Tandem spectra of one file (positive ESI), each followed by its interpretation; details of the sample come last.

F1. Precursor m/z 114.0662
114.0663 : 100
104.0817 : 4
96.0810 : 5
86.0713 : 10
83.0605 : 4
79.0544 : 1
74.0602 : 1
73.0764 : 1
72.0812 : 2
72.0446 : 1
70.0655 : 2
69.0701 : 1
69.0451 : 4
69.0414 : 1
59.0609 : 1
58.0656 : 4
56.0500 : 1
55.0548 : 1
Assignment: Ion C4H8N3O+, likely [M+H]+ of C4H7N3O; structure open. Retention time: 3.7 min.
Fragment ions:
- 56.0500 C3H6N+ (loss of CH2N2O)
- 58.0656 C3H8N+ (loss of CN2O)
- 59.0609 C2H7N2+ (loss of C2HNO)
- 69.0451 C3H5N2+ (loss of CH3NO)
- 72.0446 C3H6NO+ (loss of CH2N2)
- 74.0602 C3H8NO+ (loss of CN2)
- 86.0713 C3H8N3+ (loss of CO)
- 114.0663 C4H8N3O+ precursor

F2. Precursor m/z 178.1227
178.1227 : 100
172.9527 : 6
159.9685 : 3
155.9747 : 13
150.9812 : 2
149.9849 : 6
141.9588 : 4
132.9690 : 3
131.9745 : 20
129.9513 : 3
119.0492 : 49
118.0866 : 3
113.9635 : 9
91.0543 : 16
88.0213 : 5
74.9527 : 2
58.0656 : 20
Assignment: Ion formula C11H16NO+; adduct and structure open. Retention time: 9.3 min.
Fragment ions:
- 58.0656 C3H8N+ (loss of C8H8O)
- 91.0543 C7H7+ (loss of C4H9NO)
- 119.0492 C8H7O+ (loss of C3H9N)
- 178.1227 C11H16NO+ precursor
Candidates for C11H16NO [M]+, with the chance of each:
- (2-formylphenyl)methyl-trimethylazanium, C[N+](C)(C)Cc1ccccc1C=O, p=0.30
- (3-formylphenyl)methyl-trimethylazanium, C[N+](C)(C)Cc1cccc(C=O)c1, p=0.27
- trimethyl(phenacyl)azanium, C[N+](C)(C)CC(=O)c1ccccc1, p=0.10
- (4-formylphenyl)methyl-trimethylazanium, C[N+](C)(C)Cc1ccc(C=O)cc1, p=0.08
- other, p=0.25

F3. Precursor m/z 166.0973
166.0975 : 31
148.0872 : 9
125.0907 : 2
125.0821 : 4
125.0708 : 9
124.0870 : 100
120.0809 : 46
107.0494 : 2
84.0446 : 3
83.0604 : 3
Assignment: Ion C8H12N3O+, likely [M+H]+ of C8H11N3O; structure open. Retention time: 5.4 min.
Fragment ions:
- 124.0870 C6H10N3+ (loss of C2H2O)
- 125.0708 C6H9N2O+ (loss of C2H3N)
- 148.0872 C8H10N3+ (loss of H2O)
- 166.0975 C8H12N3O+ precursor

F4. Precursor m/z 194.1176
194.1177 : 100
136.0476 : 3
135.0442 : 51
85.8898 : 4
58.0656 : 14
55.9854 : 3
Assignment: Ion C11H16NO2+, likely [M+H]+ of C11H15NO2; structure open. Retention time: 3.8 min.
Fragment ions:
- 58.0656 C3H8N+ (loss of C8H8O2)
- 135.0442 C8H7O2+ (loss of C3H9N)
- 194.1177 C11H16NO2+ precursor
Candidates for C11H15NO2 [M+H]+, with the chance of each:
- 1,3-Benzodioxolylbutanamine, CCC(N)Cc1ccc2c(c1)OCO2, p=0.09
- CNC(C)Cc1cccc(C(=O)O)c1 (in silico), p=0.07
- 3-[[ethyl(methyl)amino]methyl]benzoic acid, CCN(C)Cc1cccc(C(=O)O)c1, p=0.04
- other, p=0.80

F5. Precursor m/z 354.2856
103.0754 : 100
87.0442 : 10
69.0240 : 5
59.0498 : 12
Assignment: Ion C17H40NO6+, likely [M+NH4]+ of C17H36O6; structure open. Likely class: Organooxygen compounds. Retention time: 4.4 min.
Fragment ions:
- 59.0498 C3H7O+
- 87.0442 C4H7O2+
- 103.0754 C5H11O2+
Candidates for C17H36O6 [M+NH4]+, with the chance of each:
- CCCCOCCOCCOCOCCOCCOCCCC, p=0.41
- other, p=0.59

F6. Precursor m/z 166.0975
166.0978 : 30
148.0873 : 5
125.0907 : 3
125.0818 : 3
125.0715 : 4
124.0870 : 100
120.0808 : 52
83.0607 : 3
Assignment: Ion C8H12N3O+, likely [M+H]+ of C8H11N3O; structure open. Retention time: 4.6 min.
Fragment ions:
- 124.0870 C6H10N3+ (loss of C2H2O)
- 125.0715 C6H9N2O+ (loss of C2H3N)
- 148.0873 C8H10N3+ (loss of H2O)
- 166.0978 C8H12N3O+ precursor

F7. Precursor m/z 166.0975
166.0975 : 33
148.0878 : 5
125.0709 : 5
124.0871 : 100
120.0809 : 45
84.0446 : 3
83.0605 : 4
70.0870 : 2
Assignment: Ion C8H12N3O+, likely [M+H]+ of C8H11N3O; structure open. Retention time: 4.8 min.
Fragment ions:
- 83.0605 C4H7N2+ (loss of C4H5NO)
- 124.0871 C6H10N3+ (loss of C2H2O)
- 125.0709 C6H9N2O+ (loss of C2H3N)
- 148.0878 C8H10N3+ (loss of H2O)
- 166.0975 C8H12N3O+ precursor

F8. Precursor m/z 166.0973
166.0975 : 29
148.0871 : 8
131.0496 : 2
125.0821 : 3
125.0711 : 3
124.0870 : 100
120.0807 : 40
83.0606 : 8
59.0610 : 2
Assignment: Ion C8H12N3O+, likely [M+H]+ of C8H11N3O; structure open. Retention time: 5.6 min.
Fragment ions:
- 83.0606 C4H7N2+ (loss of C4H5NO)
- 124.0870 C6H10N3+ (loss of C2H2O)
- 148.0871 C8H10N3+ (loss of H2O)
- 166.0975 C8H12N3O+ precursor

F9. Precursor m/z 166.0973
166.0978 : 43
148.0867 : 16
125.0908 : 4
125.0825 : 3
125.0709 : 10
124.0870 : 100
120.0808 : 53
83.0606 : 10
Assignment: Ion C8H12N3O+, likely [M+H]+ of C8H11N3O; structure open. Retention time: 3.5 min.
Fragment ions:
- 83.0606 C4H7N2+ (loss of C4H5NO)
- 124.0870 C6H10N3+ (loss of C2H2O)
- 125.0709 C6H9N2O+ (loss of C2H3N)
- 148.0867 C8H10N3+ (loss of H2O)
- 166.0978 C8H12N3O+ precursor

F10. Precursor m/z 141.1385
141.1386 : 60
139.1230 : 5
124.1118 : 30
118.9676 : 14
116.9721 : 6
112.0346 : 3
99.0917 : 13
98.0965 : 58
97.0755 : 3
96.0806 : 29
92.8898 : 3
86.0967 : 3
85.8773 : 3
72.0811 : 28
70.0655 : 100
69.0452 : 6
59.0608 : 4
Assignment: Ion C8H17N2+, likely [M+H]+ of C8H16N2; structure open. Retention time: 5.5 min.
Fragment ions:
- 59.0608 C2H7N2+ (loss of C6H10)
- 69.0452 C3H5N2+ (loss of C5H12)
- 70.0655 C4H8N+ (loss of C4H9N)
- 72.0811 C4H10N+ (loss of C4H7N)
- 96.0806 C6H10N+ (loss of C2H7N)
- 98.0965 C6H12N+ (loss of C2H5N)
- 99.0917 C5H11N2+ (loss of C3H6)
- 124.1118 C8H14N+ (loss of NH3)
- 141.1386 C8H17N2+ precursor

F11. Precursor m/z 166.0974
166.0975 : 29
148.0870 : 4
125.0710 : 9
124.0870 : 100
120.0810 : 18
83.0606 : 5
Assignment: Ion C8H12N3O+, likely [M+H]+ of C8H11N3O; structure open. Retention time: 3.3 min.
Fragment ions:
- 83.0606 C4H7N2+ (loss of C4H5NO)
- 124.0870 C6H10N3+ (loss of C2H2O)
- 125.0710 C6H9N2O+ (loss of C2H3N)
- 148.0870 C8H10N3+ (loss of H2O)
- 166.0975 C8H12N3O+ precursor

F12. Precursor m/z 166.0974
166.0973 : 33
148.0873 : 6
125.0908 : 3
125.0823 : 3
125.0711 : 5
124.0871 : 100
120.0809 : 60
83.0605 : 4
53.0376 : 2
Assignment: Ion C8H12N3O+, likely [M+H]+ of C8H11N3O; structure open. Retention time: 4.3 min.
Fragment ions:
- 124.0871 C6H10N3+ (loss of C2H2O)
- 125.0711 C6H9N2O+ (loss of C2H3N)
- 148.0873 C8H10N3+ (loss of H2O)
- 166.0973 C8H12N3O+ precursor

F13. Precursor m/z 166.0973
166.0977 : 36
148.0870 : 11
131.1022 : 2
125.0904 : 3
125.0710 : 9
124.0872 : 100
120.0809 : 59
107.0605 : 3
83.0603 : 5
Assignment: Ion C8H12N3O+, likely [M+H]+ of C8H11N3O; structure open. Retention time: 4.0 min.
Fragment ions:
- 83.0603 C4H7N2+ (loss of C4H5NO)
- 124.0872 C6H10N3+ (loss of C2H2O)
- 125.0710 C6H9N2O+ (loss of C2H3N)
- 148.0870 C8H10N3+ (loss of H2O)
- 166.0977 C8H12N3O+ precursor

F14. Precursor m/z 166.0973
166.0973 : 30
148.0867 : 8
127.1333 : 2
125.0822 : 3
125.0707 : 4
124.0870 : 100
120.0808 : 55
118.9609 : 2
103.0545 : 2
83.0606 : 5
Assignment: Ion C8H12N3O+, likely [M+H]+ of C8H11N3O; structure open. Retention time: 5.1 min.
Fragment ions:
- 83.0606 C4H7N2+ (loss of C4H5NO)
- 124.0870 C6H10N3+ (loss of C2H2O)
- 125.0707 C6H9N2O+ (loss of C2H3N)
- 148.0867 C8H10N3+ (loss of H2O)
- 166.0973 C8H12N3O+ precursor

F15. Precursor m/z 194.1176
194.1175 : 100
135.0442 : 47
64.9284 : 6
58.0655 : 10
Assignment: Ion C11H16NO2+, likely [M+H]+ of C11H15NO2; structure open. Retention time: 4.6 min.
Fragment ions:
- 58.0655 C3H8N+ (loss of C8H8O2)
- 135.0442 C8H7O2+ (loss of C3H9N)
- 194.1175 C11H16NO2+ precursor
Candidates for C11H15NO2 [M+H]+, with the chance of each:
- 1,3-Benzodioxolylbutanamine, CCC(N)Cc1ccc2c(c1)OCO2, p=0.11
- CNC(C)Cc1cccc(C(=O)O)c1 (in silico), p=0.10
- CCC(N)Cc1ccc2cc1OCO2, p=0.04
- 3-[[ethyl(methyl)amino]methyl]benzoic acid, CCN(C)Cc1cccc(C(=O)O)c1, p=0.04
- other, p=0.71

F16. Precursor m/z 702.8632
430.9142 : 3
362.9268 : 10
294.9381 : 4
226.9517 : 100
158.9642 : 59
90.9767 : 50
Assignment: Unassigned. Retention time: 5.9 min.
